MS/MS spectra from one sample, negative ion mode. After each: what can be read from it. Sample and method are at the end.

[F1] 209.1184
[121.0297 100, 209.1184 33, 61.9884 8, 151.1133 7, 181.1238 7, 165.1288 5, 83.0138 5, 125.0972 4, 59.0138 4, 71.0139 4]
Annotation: Ion formula C12H17O3-; adduct and structure open. (p = 1.00). Energy setting: 27.5.
Annotated peaks: 59.0138 = C2H3O2-; 83.0138 = C4H3O2-; 121.0297 = C7H5O2-; 125.0972 = C8H13O-; 151.1133 = C10H15O-; 165.1288 = C11H17O-; 181.1238 = C11H17O2-; 209.1184 = C12H17O3- (precursor)

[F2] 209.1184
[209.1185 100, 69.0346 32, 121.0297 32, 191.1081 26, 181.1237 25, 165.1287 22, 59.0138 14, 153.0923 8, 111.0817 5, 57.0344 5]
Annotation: Ion formula C12H17O3-; adduct and structure open. (p = 1.00). Energy setting: 27.5.
Annotated peaks: 57.0344 = C3H5O-; 59.0138 = C2H3O2-; 69.0346 = C4H5O-; 111.0817 = C7H11O-; 121.0297 = C7H5O2-; 153.0923 = C9H13O2-; 165.1287 = C11H17O-; 181.1237 = C11H17O2-; 191.1081 = C12H15O2-; 209.1185 = C12H17O3- (precursor)

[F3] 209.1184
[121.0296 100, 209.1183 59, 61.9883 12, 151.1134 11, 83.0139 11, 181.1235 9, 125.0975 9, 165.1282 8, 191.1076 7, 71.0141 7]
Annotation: Ion formula C12H17O3-; adduct and structure open. (p = 1.00). Energy setting: 27.5.
Annotated peaks: 71.0141 = C3H3O2-; 83.0139 = C4H3O2-; 121.0296 = C7H5O2-; 125.0975 = C8H13O-; 151.1134 = C10H15O-; 165.1282 = C11H17O-; 181.1235 = C11H17O2-; 191.1076 = C12H15O2-; 209.1183 = C12H17O3- (precursor)

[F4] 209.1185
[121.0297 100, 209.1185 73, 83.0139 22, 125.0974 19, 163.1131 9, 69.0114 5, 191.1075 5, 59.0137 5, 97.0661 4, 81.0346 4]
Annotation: Ion formula C12H17O3-; adduct and structure open. (p = 1.00). Energy setting: 27.5.
Annotated peaks: 59.0137 = C2H3O2-; 83.0139 = C4H3O2-; 97.0661 = C6H9O-; 121.0297 = C7H5O2-; 125.0974 = C8H13O-; 163.1131 = C11H15O-; 191.1075 = C12H15O2-; 209.1185 = C12H17O3- (precursor)

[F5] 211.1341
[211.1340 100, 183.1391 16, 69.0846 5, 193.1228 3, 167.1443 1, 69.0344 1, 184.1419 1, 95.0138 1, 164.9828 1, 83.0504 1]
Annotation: Ion formula C12H19O3-; adduct and structure open. Likely class: Fatty Acyls. (p = 1.00). Energy setting: 27.5.
Annotated peaks: 69.0344 = C4H5O-; 83.0504 = C5H7O-; 95.0138 = C5H3O2-; 167.1443 = C11H19O-; 183.1391 = C11H19O2-; 193.1228 = C12H17O2-; 211.1340 = C12H19O3- (precursor)

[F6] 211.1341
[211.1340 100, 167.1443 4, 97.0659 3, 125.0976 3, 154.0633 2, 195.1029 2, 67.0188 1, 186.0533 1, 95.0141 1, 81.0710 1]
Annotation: Ion formula C12H19O3-; adduct and structure open. (p = 1.00). Energy setting: 27.5.
Annotated peaks: 67.0188 = C4H3O-; 81.0710 = C6H9-; 95.0141 = C5H3O2-; 97.0659 = C6H9O-; 125.0976 = C8H13O-; 154.0633 = C8H10O3-•; 167.1443 = C11H19O-; 195.1029 = C11H15O3-; 211.1340 = C12H19O3- (precursor)

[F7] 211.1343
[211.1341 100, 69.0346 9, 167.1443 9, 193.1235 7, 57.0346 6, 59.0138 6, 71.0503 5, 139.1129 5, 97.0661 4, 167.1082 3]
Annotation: Ion formula C12H19O3-; adduct and structure open. (p = 1.00). Energy setting: 27.5.
Annotated peaks: 57.0346 = C3H5O-; 59.0138 = C2H3O2-; 69.0346 = C4H5O-; 71.0503 = C4H7O-; 97.0661 = C6H9O-; 139.1129 = C9H15O-; 167.1082 = C10H15O2-; 167.1443 = C11H19O-; 193.1235 = C12H17O2-; 211.1341 = C12H19O3- (precursor)

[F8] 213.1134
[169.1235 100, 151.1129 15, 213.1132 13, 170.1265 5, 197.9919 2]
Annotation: Ion formula C11H17O4-; adduct and structure open. (p = 1.00). Energy setting: 27.5.
Annotated peaks: 151.1129 = C10H15O-; 169.1235 = C10H17O2-; 213.1132 = C11H17O4- (precursor)

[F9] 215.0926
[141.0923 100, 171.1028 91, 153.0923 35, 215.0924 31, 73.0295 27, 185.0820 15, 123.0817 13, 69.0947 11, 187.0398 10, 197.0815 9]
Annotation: Ion C10H15O5-, likely [M-H]- of C10H16O5; structure open. (p = 0.94). Energy setting: 27.5.
Annotated peaks: 73.0295 = C3H5O2-; 123.0817 = C8H11O-; 141.0923 = C8H13O2-; 153.0923 = C9H13O2-; 171.1028 = C9H15O3-; 185.0820 = C9H13O4-; 197.0815 = C10H13O4-; 215.0924 = C10H15O5- (precursor)

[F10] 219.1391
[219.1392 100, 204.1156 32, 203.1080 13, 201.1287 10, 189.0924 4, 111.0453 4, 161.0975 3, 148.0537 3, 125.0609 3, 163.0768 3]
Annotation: Ion formula C14H19O2-; adduct and structure open. (p = 1.00). Energy setting: 27.5.
Annotated peaks: 111.0453 = C6H7O2-; 125.0609 = C7H9O2-; 161.0975 = C11H13O-; 163.0768 = C10H11O2-; 189.0924 = C12H13O2-; 201.1287 = C14H17O-; 203.1080 = C13H15O2-; 204.1156 = C13H16O2-•; 219.1392 = C14H19O2- (precursor)

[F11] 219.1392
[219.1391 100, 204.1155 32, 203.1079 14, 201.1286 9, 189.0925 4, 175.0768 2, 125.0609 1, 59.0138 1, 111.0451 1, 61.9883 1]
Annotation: Ion formula C14H19O2-; adduct and structure open. (p = 1.00). Energy setting: 27.5.
Annotated peaks: 59.0138 = C2H3O2-; 111.0451 = C6H7O2-; 125.0609 = C7H9O2-; 175.0768 = C11H11O2-; 189.0925 = C12H13O2-; 201.1286 = C14H17O-; 203.1079 = C13H15O2-; 204.1155 = C13H16O2-•; 219.1391 = C14H19O2- (precursor)

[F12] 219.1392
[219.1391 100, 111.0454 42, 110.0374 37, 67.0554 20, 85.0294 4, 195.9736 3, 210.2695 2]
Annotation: Ion formula C14H19O2-; adduct and structure open. (p = 0.98). Energy setting: 27.5.
Annotated peaks: 67.0554 = C5H7-; 85.0294 = C4H5O2-; 110.0374 = C6H6O2-•; 111.0454 = C6H7O2-; 219.1391 = C14H19O2- (precursor)

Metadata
Study organism: Schisandra chinensis
Instrument: Q Exactive
Project: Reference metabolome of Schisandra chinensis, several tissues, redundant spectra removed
